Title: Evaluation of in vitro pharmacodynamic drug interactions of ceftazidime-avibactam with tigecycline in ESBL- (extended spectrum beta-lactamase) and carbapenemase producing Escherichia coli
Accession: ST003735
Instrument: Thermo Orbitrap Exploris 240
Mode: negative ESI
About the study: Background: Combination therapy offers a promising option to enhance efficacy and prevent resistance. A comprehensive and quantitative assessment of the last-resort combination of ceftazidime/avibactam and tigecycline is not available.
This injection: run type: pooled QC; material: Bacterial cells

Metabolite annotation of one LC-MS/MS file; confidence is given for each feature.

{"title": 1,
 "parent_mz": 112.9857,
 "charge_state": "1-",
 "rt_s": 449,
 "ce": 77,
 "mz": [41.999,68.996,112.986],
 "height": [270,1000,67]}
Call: Ion C2F3O2-, likely [M-H]- of C2HF3O2; structure open.
Peak assignments: m/z 68.996 CF3- | m/z 112.986 C2F3O2- (precursor)
Chance of each structure for C2HF3O2 [M-H]-: Trifluoroacetic acid, O=C(O)C(F)(F)F: 49% | 2,2-difluoro-2-hydroxyacetyl fluoride, O=C(F)C(O)(F)F: 11% | 3,3,4-trifluorodioxetane, FC1OOC1(F)F: 5% | other: 35%

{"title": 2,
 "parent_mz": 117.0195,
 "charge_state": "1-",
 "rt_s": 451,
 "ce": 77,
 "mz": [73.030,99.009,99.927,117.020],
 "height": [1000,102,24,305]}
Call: Ion C4H5O4-, likely [M-H]- of C4H6O4; structure open.
Peak assignments: m/z 73.030 C3H5O2- | m/z 99.009 C4H3O3- | m/z 117.020 C4H5O4- (precursor)
Chance of each structure for C4H6O4 [M-H]-: Succinic acid, O=C(O)CCC(=O)O: 36% | other: 64%

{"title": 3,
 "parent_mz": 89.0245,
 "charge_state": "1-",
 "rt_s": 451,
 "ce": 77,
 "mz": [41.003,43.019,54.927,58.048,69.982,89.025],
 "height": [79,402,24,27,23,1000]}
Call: The ion is C3H5O3-.
Peak assignments: m/z 41.003 C2HO- | m/z 43.019 C2H3O- | m/z 89.025 C3H5O3- (precursor)

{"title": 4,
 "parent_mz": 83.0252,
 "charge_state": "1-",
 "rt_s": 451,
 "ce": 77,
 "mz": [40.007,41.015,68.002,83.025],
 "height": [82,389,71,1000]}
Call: Ion C3H3N2O-, likely [M-H]- of C3H4N2O; structure open.
Peak assignments: m/z 68.002 C2N2O-• | m/z 83.025 C3H3N2O- (precursor)
Chance of each structure for C3H4N2O [M-H]-: N-cyanoacetamide, CC(=O)NC#N: 43% | other: 57%

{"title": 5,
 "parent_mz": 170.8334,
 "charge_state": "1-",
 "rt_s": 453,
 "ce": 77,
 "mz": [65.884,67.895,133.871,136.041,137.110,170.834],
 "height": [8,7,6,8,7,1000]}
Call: Unknown.

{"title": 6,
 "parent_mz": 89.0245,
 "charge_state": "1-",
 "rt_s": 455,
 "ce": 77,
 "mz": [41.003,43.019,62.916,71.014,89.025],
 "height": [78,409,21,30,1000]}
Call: The ion is C3H5O3-.
Peak assignments: m/z 41.003 C2HO- | m/z 43.019 C2H3O- | m/z 71.014 C3H3O2- | m/z 89.025 C3H5O3- (precursor)

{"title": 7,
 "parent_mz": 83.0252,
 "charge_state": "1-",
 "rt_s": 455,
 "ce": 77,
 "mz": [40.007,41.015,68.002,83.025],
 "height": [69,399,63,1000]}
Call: Ion C3H3N2O-, likely [M-H]- of C3H4N2O; structure open.
Peak assignments: m/z 68.002 C2N2O-• | m/z 83.025 C3H3N2O- (precursor)
Chance of each structure for C3H4N2O [M-H]-: N-cyanoacetamide, CC(=O)NC#N: 43% | other: 57%

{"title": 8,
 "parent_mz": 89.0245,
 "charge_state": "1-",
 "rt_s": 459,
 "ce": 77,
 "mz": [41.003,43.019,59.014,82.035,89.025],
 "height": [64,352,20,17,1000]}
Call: The ion is C3H5O3-.
Peak assignments: m/z 41.003 C2HO- | m/z 43.019 C2H3O- | m/z 59.014 C2H3O2- | m/z 89.025 C3H5O3- (precursor)

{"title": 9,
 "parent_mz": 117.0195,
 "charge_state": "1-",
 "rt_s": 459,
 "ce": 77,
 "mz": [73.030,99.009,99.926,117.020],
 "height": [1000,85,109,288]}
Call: Ion C4H5O4-, likely [M-H]- of C4H6O4; structure open.
Peak assignments: m/z 73.030 C3H5O2- | m/z 99.009 C4H3O3- | m/z 117.020 C4H5O4- (precursor)
Chance of each structure for C4H6O4 [M-H]-: Succinic acid, O=C(O)CCC(=O)O: 37% | other: 63%

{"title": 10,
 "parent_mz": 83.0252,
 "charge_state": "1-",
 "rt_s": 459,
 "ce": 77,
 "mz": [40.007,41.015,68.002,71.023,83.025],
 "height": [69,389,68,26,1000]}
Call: Ion C3H3N2O-, likely [M-H]- of C3H4N2O; structure open.
Peak assignments: m/z 68.002 C2N2O-• | m/z 83.025 C3H3N2O- (precursor)
Chance of each structure for C3H4N2O [M-H]-: N-cyanoacetamide, CC(=O)NC#N: 43% | other: 57%

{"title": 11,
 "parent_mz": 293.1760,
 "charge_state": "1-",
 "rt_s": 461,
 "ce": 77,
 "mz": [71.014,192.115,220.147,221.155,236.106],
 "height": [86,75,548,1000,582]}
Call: No confident match or formula.

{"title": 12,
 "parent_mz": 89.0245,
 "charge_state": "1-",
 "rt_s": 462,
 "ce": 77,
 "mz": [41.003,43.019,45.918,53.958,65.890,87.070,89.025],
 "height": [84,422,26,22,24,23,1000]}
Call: The ion is C3H5O3-.
Peak assignments: m/z 41.003 C2HO- | m/z 43.019 C2H3O- | m/z 89.025 C3H5O3- (precursor)

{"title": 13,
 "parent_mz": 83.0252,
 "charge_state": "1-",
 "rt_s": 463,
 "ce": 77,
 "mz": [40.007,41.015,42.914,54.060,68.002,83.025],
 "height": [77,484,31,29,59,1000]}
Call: Ion C3H3N2O-, likely [M-H]- of C3H4N2O; structure open.
Peak assignments: m/z 68.002 C2N2O-• | m/z 83.025 C3H3N2O- (precursor)
Chance of each structure for C3H4N2O [M-H]-: N-cyanoacetamide, CC(=O)NC#N: 43% | other: 57%

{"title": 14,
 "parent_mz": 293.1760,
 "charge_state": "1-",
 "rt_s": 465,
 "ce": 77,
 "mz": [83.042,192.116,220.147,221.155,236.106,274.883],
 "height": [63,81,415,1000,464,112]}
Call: Formula only (level 4): ion C17H25O4-; adduct uncertain.
Peak assignments: m/z 220.147 C14H20O2-• | m/z 221.155 C14H21O2- | m/z 236.106 C13H16O4-•

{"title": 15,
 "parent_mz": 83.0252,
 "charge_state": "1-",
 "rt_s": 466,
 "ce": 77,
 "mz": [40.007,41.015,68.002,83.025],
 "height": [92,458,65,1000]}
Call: Ion C3H3N2O-, likely [M-H]- of C3H4N2O; structure open.
Peak assignments: m/z 68.002 C2N2O-• | m/z 83.025 C3H3N2O- (precursor)
Chance of each structure for C3H4N2O [M-H]-: N-cyanoacetamide, CC(=O)NC#N: 43% | other: 57%

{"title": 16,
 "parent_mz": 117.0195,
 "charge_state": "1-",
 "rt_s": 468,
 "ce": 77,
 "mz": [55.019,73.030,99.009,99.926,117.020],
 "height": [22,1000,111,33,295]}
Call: Ion C4H5O4-, likely [M-H]- of C4H6O4; structure open.
Peak assignments: m/z 73.030 C3H5O2- | m/z 99.009 C4H3O3- | m/z 117.020 C4H5O4- (precursor)
Chance of each structure for C4H6O4 [M-H]-: Succinic acid, O=C(O)CCC(=O)O: 37% | other: 63%

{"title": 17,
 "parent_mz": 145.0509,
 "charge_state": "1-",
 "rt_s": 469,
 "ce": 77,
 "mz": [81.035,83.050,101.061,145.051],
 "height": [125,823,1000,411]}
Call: The ion is C6H9O4-.
Peak assignments: m/z 81.035 C5H5O- | m/z 83.050 C5H7O- | m/z 101.061 C5H9O2- | m/z 145.051 C6H9O4- (precursor)

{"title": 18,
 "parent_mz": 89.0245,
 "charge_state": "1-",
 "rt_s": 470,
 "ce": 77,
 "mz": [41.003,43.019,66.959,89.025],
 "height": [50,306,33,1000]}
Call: The ion is C3H5O3-.
Peak assignments: m/z 41.003 C2HO- | m/z 43.019 C2H3O- | m/z 89.025 C3H5O3- (precursor)
